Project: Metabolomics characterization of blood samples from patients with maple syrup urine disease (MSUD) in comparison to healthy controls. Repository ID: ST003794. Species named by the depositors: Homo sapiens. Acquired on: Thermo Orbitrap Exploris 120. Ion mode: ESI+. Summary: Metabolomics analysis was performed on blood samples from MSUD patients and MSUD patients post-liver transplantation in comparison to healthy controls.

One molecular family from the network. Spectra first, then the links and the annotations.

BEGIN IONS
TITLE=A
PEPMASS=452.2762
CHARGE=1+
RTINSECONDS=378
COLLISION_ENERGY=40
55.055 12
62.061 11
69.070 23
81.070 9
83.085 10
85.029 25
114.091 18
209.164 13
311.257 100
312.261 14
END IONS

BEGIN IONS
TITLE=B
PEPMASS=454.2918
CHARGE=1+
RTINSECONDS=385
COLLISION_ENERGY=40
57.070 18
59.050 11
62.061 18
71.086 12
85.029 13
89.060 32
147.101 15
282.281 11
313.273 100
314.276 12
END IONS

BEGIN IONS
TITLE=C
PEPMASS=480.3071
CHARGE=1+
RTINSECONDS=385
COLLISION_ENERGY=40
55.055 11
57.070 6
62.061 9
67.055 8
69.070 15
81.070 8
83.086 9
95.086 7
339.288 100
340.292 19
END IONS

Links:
C vs A: delta m/z 28.031, +C2H4
B vs A: delta m/z 2.016, +H2

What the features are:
A: Main product ions: 114.091 C6H12NO+, 85.029 C4H5O2+, 69.070 C5H9+, 55.055 C4H7+. LPE 16:1, C21H42NO7P, [M+H]+; lysophosphatidylethanolamine by its class-specific fragments.
C: Main product ions: 69.070 C5H9+, 62.061 C2H8NO+, 55.055 C4H7+. LPE 18:1, C23H46NO7P, [M+H]+; lysophosphatidylethanolamine by its class-specific fragments.
B: LPE 16:0, C21H44NO7P, [M+H]+; lysophosphatidylethanolamine by its class-specific fragments. Branching and the place of the chain on the backbone are not determined.
